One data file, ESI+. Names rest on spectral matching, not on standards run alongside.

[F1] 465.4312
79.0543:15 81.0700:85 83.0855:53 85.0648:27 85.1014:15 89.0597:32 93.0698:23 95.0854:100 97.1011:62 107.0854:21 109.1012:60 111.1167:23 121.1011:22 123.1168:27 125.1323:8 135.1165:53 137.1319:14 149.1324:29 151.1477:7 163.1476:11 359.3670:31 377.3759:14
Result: Composition C30H57O3+; not identified further. (p = 0.99). It comes off at 10.1 min.
Peak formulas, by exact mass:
79.0543 C6H7+
81.0700 C6H9+
83.0855 C6H11+
85.0648 C5H9O+
85.1014 C6H13+
93.0698 C7H9+
95.0854 C7H11+
97.1011 C7H13+
107.0854 C8H11+
109.1012 C8H13+
111.1167 C8H15+
123.1168 C9H15+
125.1323 C9H17+
135.1165 C10H15+
137.1319 C10H17+
149.1324 C11H17+
151.1477 C11H19+
163.1476 C12H19+
359.3670 C26H47+

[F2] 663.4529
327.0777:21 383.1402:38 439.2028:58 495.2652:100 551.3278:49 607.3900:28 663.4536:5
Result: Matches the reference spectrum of Tris(2,4-di-tert-butylphenyl)phosphate. Formula C42H63O4P, ion [M+H]+, structure CC(C)(C)c1ccc(OP(=O)(Oc2ccc(C(C)(C)C)cc2C(C)(C)C)Oc2ccc(C(C)(C)C)cc2C(C)(C)C)c(C(C)(C)C)c1. Compound class: Organic phosphoric acids and derivatives. It comes off at 11.8 min.
Peak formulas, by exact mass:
383.1402 C22H24O4P+
439.2028 C26H32O4P+
495.2652 C30H40O4P+
551.3278 C34H48O4P+
607.3900 C38H56O4P+
663.4536 precursor

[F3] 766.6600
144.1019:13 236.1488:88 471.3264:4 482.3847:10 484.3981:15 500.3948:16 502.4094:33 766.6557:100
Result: Unassigned. It comes off at 9.2 min.

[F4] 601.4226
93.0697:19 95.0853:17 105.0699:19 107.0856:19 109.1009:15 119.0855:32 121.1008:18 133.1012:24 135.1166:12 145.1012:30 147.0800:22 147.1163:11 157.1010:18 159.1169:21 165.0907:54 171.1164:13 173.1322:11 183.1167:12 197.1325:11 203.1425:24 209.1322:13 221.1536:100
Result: Composition C40H57O4+; not identified further. Likely class: Prenol lipids. (p = 1.00). It comes off at 7.9 min.
Peak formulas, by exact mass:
93.0697 C7H9+
95.0853 C7H11+
105.0699 C8H9+
107.0856 C8H11+
109.1009 C8H13+
119.0855 C9H11+
133.1012 C10H13+
135.1166 C10H15+
145.1012 C11H13+
147.0800 C10H11O+
147.1163 C11H15+
157.1010 C12H13+
159.1169 C12H15+
165.0907 C10H13O2+
171.1164 C13H15+
173.1322 C13H17+
183.1167 C14H15+
197.1325 C15H17+
203.1425 C14H19O+
209.1322 C16H17+
221.1536 C14H21O2+

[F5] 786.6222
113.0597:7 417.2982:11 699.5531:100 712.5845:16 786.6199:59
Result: Unassigned. It comes off at 12.5 min.

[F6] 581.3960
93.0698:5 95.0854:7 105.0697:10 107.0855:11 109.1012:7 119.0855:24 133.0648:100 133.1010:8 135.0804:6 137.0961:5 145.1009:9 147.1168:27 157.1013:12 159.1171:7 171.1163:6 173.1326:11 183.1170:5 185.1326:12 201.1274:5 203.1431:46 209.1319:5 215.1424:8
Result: Composition C40H53O3+; not identified further. Likely class: Prenol lipids. (p = 0.96). It comes off at 9.1 min.
Peak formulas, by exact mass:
93.0698 C7H9+
95.0854 C7H11+
105.0697 C8H9+
107.0855 C8H11+
109.1012 C8H13+
119.0855 C9H11+
133.0648 C9H9O+
133.1010 C10H13+
135.0804 C9H11O+
137.0961 C9H13O+
145.1009 C11H13+
147.1168 C11H15+
157.1013 C12H13+
159.1171 C12H15+
171.1163 C13H15+
173.1326 C13H17+
183.1170 C14H15+
185.1326 C14H17+
201.1274 C14H17O+
203.1431 C14H19O+
209.1319 C16H17+
215.1424 C15H19O+

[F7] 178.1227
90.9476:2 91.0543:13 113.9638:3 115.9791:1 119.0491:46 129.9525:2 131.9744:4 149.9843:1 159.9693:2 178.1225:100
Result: Composition C11H16NO+; not identified further. (p = 1.00). It comes off at 14.7 min.
Peak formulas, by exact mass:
91.0543 C7H7+
119.0491 C8H7O+
178.1225 precursor
Candidates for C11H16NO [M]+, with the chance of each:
[(E)-2-(4-hydroxyphenyl)ethenyl]-trimethylazanium, C[N+](C)(C)C=Cc1ccc(O)cc1: 0.12
trimethyl(phenacyl)azanium, C[N+](C)(C)CC(=O)c1ccccc1: 0.10
trimethyl-(4-methylbenzoyl)azanium, Cc1ccc(C(=O)[N+](C)(C)C)cc1: 0.06
(2-formylphenyl)methyl-trimethylazanium, C[N+](C)(C)Cc1ccccc1C=O: 0.05
none of these: 0.67

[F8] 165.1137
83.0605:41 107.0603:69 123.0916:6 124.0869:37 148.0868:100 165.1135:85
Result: Composition C8H13N4+; not identified further. (p = 1.00). It comes off at 13.7 min.
Peak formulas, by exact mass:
83.0605 C4H7N2+
107.0603 C6H7N2+
123.0916 C7H11N2+
124.0869 C6H10N3+
148.0868 C8H10N3+
165.1135 precursor

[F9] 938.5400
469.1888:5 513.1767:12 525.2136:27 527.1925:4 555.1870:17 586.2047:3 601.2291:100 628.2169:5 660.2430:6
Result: Unknown. It comes off at 12.2 min.

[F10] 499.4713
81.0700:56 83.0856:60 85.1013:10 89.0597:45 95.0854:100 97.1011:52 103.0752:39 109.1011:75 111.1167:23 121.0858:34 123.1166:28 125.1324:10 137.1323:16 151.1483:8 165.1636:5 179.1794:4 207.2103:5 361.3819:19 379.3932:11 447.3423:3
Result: Ion formula probably C31H63O4+. (p = 0.57). It comes off at 11.2 min.
Peak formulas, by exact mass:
81.0700 C6H9+
83.0856 C6H11+
85.1013 C6H13+
95.0854 C7H11+
97.1011 C7H13+
103.0752 C5H11O2+
109.1011 C8H13+
111.1167 C8H15+
123.1166 C9H15+
125.1324 C9H17+
137.1323 C10H17+
151.1483 C11H19+
165.1636 C12H21+
179.1794 C13H23+
207.2103 C15H27+
379.3932 C26H51O+

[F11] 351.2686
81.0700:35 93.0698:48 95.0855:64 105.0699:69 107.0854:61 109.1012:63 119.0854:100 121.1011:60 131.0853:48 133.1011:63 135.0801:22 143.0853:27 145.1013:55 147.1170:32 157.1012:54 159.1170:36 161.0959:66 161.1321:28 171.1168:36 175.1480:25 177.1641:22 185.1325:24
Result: Composition C25H35O+; not identified further. Likely class: Prenol lipids. (p = 1.00). It comes off at 9.1 min.
Peak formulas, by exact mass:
81.0700 C6H9+
93.0698 C7H9+
95.0855 C7H11+
105.0699 C8H9+
107.0854 C8H11+
109.1012 C8H13+
119.0854 C9H11+
131.0853 C10H11+
133.1011 C10H13+
135.0801 C9H11O+
143.0853 C11H11+
145.1013 C11H13+
147.1170 C11H15+
157.1012 C12H13+
159.1170 C12H15+
161.0959 C11H13O+
161.1321 C12H17+
171.1168 C13H15+
175.1480 C13H19+
177.1641 C13H21+
185.1325 C14H17+

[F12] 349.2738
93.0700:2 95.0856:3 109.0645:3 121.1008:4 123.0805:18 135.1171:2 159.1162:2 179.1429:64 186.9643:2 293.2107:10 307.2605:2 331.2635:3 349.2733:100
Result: Composition C22H37O3+; not identified further. (p = 0.99). It comes off at 7.1 min.
Peak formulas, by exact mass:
95.0856 C7H11+
109.0645 C7H9O+
123.0805 C8H11O+
179.1429 C12H19O+
293.2107 C18H29O3+
331.2635 C22H35O2+
349.2733 precursor

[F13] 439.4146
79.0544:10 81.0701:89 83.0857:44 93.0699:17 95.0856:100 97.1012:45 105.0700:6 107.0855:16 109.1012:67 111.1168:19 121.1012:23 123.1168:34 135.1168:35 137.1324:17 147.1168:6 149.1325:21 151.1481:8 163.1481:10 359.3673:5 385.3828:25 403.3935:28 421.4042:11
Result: Composition C28H55O3+; not identified further. (p = 1.00). It comes off at 9.0 min.
Peak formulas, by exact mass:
79.0544 C6H7+
81.0701 C6H9+
83.0857 C6H11+
93.0699 C7H9+
95.0856 C7H11+
97.1012 C7H13+
105.0700 C8H9+
107.0855 C8H11+
109.1012 C8H13+
111.1168 C8H15+
123.1168 C9H15+
135.1168 C10H15+
137.1324 C10H17+
147.1168 C11H15+
149.1325 C11H17+
151.1481 C11H19+
163.1481 C12H19+
359.3673 C26H47+
385.3828 C28H49+
403.3935 C28H51O+
421.4042 C28H53O2+

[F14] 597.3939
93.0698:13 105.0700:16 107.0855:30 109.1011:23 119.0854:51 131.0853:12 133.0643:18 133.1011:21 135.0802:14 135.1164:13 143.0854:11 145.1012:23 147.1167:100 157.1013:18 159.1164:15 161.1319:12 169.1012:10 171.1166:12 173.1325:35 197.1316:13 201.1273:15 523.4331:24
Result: Composition C40H53O4+; not identified further. Likely class: Prenol lipids. (p = 1.00). It comes off at 8.1 min.
Peak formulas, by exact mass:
93.0698 C7H9+
105.0700 C8H9+
107.0855 C8H11+
109.1011 C8H13+
119.0854 C9H11+
131.0853 C10H11+
133.0643 C9H9O+
133.1011 C10H13+
135.0802 C9H11O+
135.1164 C10H15+
143.0854 C11H11+
145.1012 C11H13+
147.1167 C11H15+
157.1013 C12H13+
159.1164 C12H15+
161.1319 C12H17+
169.1012 C13H13+
171.1166 C13H15+
173.1325 C13H17+
197.1316 C15H17+
201.1273 C14H17O+

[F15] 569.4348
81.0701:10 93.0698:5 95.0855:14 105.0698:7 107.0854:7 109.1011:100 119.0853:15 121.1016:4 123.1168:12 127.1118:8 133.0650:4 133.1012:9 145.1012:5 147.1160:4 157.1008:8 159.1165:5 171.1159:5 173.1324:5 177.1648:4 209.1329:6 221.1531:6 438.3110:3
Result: Ion C40H57O2+, likely [M+H]+ of C40H56O2; structure open. (p = 0.92). It comes off at 10.6 min.
Peak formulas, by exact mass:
81.0701 C6H9+
93.0698 C7H9+
95.0855 C7H11+
105.0698 C8H9+
107.0854 C8H11+
109.1011 C8H13+
119.0853 C9H11+
123.1168 C9H15+
127.1118 C8H15O+
133.0650 C9H9O+
133.1012 C10H13+
145.1012 C11H13+
147.1160 C11H15+
157.1008 C12H13+
159.1165 C12H15+
171.1159 C13H15+
173.1324 C13H17+
209.1329 C16H17+
221.1531 C14H21O2+
Candidates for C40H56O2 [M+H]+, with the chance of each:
Zeaxanthin, CC(C=CC=C(C)C=CC1=C(C)CC(O)CC1(C)C)=CC=CC=C(C)C=CC=C(C)C=CC1=C(C)CC(O)CC1(C)C: 0.30
CC(C=CC=C(C)C=CC1=C(C)CCCC1(C)C)=CC=CC=C(C)C=CC=C(C)C1=CC2C(C)(C)CC(O)CC2(C)O1: 0.05
Cryptocapsin, CC(C=CC=C(C)C=CC(=O)C1(C)CC(O)CC1(C)C)=CC=CC=C(C)C=CC=C(C)C=CC1=C(C)CCCC1(C)C: 0.04
none of these: 0.61

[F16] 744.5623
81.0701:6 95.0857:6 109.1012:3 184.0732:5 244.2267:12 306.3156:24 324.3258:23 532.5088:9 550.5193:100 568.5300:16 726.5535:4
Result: Ion C41H78NO10+, likely [M+H]+ of C41H77NO10; structure open. Likely class: Sphingolipids. (p = 0.94). It comes off at 9.5 min.
Peak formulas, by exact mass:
81.0701 C6H9+
95.0857 C7H11+
244.2267 C14H30NO2+
306.3156 C21H40N+
324.3258 C21H42NO+
532.5088 C35H66NO2+
550.5193 C35H68NO3+
568.5300 C35H70NO4+
Candidates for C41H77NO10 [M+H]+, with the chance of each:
CCCCCCCCCCCCC(O)C(=O)NC(COC1OC(C(=O)O)C(O)C(O)C1O)C(O)CCCCCCCCCC1CC1CCCCCC: 0.50
none of these: 0.50

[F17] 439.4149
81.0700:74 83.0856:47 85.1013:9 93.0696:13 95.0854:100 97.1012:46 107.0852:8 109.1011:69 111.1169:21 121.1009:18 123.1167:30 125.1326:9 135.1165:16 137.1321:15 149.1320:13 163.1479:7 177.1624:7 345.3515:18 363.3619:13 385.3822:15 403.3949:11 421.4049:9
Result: Composition C28H55O3+; not identified further. (p = 1.00). It comes off at 7.5 min.
Peak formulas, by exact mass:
81.0700 C6H9+
83.0856 C6H11+
85.1013 C6H13+
93.0696 C7H9+
95.0854 C7H11+
97.1012 C7H13+
107.0852 C8H11+
109.1011 C8H13+
111.1169 C8H15+
123.1167 C9H15+
125.1326 C9H17+
135.1165 C10H15+
137.1321 C10H17+
149.1320 C11H17+
163.1479 C12H19+
345.3515 C25H45+
363.3619 C25H47O+
385.3822 C28H49+
403.3949 C28H51O+
421.4049 C28H53O2+

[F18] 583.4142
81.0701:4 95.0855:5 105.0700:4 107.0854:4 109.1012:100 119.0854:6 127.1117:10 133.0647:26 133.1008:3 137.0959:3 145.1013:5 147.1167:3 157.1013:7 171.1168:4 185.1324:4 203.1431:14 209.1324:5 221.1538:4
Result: Composition C40H55O3+; not identified further. Likely class: Prenol lipids. (p = 1.00). It comes off at 9.0 min.
Peak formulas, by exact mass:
81.0701 C6H9+
95.0855 C7H11+
109.1012 C8H13+
119.0854 C9H11+
127.1117 C8H15O+
133.0647 C9H9O+
145.1013 C11H13+
157.1013 C12H13+
203.1431 C14H19O+
209.1324 C16H17+

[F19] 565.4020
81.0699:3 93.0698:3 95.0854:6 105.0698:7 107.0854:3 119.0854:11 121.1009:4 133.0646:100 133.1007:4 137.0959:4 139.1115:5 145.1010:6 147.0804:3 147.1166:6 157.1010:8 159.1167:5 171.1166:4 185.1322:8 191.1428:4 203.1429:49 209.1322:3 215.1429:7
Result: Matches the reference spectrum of Canthaxanthin (Euglenanone). Formula C40H52O2, ion [M+H]+, structure C1CC(C)(C)C(C=CC(C)=CC=CC(C)=CC=CC=C(C)C=CC=C(C)C=CC2=C(C)C(=O)CCC2(C)C)=C(C)C1=O. It comes off at 9.9 min.
Peak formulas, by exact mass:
81.0699 C6H9+
93.0698 C7H9+
95.0854 C7H11+
105.0698 C8H9+
107.0854 C8H11+
119.0854 C9H11+
133.0646 C9H9O+
133.1007 C10H13+
137.0959 C9H13O+
139.1115 C9H15O+
145.1010 C11H13+
147.0804 C10H11O+
147.1166 C11H15+
157.1010 C12H13+
159.1167 C12H15+
171.1166 C13H15+
185.1322 C14H17+
191.1428 C13H19O+
203.1429 C14H19O+
209.1322 C16H17+
215.1429 C15H19O+

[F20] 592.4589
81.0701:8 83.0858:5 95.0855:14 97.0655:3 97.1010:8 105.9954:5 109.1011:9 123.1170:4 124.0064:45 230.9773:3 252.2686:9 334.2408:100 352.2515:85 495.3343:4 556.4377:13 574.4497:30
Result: Ion C32H66NO6S+, likely [M+H]+ of C32H65NO6S; structure open. Likely class: Fatty Acyls. (p = 0.94). It comes off at 9.1 min.
Peak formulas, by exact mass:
81.0701 C6H9+
83.0858 C6H11+
95.0855 C7H11+
97.1010 C7H13+
105.9954 C2H4NO2S+
109.1011 C8H13+
124.0064 C2H6NO3S+
252.2686 C17H34N+
334.2408 C17H36NO3S+
352.2515 C17H38NO4S+
556.4377 C32H62NO4S+
574.4497 C32H64NO5S+
Candidates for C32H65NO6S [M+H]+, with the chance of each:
CC(C)CCCCCCCCCCCC(O)C(CS(=O)(=O)O)NC(=O)C(O)CCCCCCCCCCC(C)C: 0.19
CCCCCCCCCCCCCCC(O)C(CS(=O)(=O)O)NC(=O)C(O)CCCCCCCCCCCCC: 0.03
none of these: 0.78

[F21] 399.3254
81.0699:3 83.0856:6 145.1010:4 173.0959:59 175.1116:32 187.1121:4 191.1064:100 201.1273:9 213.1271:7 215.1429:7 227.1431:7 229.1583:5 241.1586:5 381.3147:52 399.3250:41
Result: Ion C27H43O2+, likely [M+H]+ of C27H42O2; structure open. Likely class: Steroids and steroid derivatives. (p = 0.91). It comes off at 7.6 min.
Peak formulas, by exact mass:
83.0856 C6H11+
145.1010 C11H13+
173.0959 C12H13O+
175.1116 C12H15O+
187.1121 C13H15O+
191.1064 C12H15O2+
201.1273 C14H17O+
213.1271 C15H17O+
215.1429 C15H19O+
227.1431 C16H19O+
229.1583 C16H21O+
241.1586 C17H21O+
381.3147 C27H41O+
399.3250 precursor
Candidates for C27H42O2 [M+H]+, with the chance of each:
CC(C)CCCC(C)C1CCC2C3=C(CCC21C)C1(C)CCC(O)CC1=CC3=O: 0.44
CC1=C(C=CC2=CCCC3(C)C2CCC3C(C)CCCC(C)C)CC(O)CC1=O: 0.06
none of these: 0.50

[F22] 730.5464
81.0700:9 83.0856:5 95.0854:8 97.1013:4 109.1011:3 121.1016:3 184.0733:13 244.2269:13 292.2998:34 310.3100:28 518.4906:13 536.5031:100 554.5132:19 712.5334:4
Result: Ion C40H76NO10+, likely [M+H]+ of C40H75NO10; structure open. Likely class: Sphingolipids. (p = 0.97). It comes off at 8.9 min.
Peak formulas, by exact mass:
81.0700 C6H9+
83.0856 C6H11+
95.0854 C7H11+
184.0733 C9H12O4+•
244.2269 C14H30NO2+
292.2998 C20H38N+
310.3100 C20H40NO+
536.5031 C34H66NO3+
554.5132 C34H68NO4+
712.5334 C40H74NO9+
Candidates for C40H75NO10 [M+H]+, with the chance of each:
CCCCCCC=CCCCCCCCCCC(O)C(COC1OC(C(=O)O)C(O)C(O)C1O)NC(=O)C(O)CCCCCCCCCCCC: 0.45
none of these: 0.55

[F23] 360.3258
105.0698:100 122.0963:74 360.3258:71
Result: Ion C24H42NO+, likely [M+H]+ of C24H41NO; structure open. Likely class: Fatty Acyls. (p = 1.00). It comes off at 8.4 min.
Peak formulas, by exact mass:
105.0698 C8H9+
122.0963 C8H12N+
360.3258 precursor
Candidates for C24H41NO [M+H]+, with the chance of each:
C16 0 N-Acyl 2-phenylethylamine, CCCCCCCCCCCCCCCC(=O)NCCc1ccccc1: 0.30
none of these: 0.70

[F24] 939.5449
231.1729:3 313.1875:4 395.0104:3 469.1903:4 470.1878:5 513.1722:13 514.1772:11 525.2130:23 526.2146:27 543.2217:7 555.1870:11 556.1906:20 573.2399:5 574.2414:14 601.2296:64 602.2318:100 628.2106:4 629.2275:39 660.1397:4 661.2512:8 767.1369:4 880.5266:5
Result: Unknown. It comes off at 12.1 min.

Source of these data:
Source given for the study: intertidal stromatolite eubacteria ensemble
Instrument: Q Exactive
Preparation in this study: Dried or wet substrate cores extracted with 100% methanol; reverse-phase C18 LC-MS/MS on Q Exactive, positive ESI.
Setting: Lower of pool
Core depth: bottom
Method: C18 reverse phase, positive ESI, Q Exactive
Extract: methanol (100%)
Material: stromatolite substrate core
Time: day 2
Study: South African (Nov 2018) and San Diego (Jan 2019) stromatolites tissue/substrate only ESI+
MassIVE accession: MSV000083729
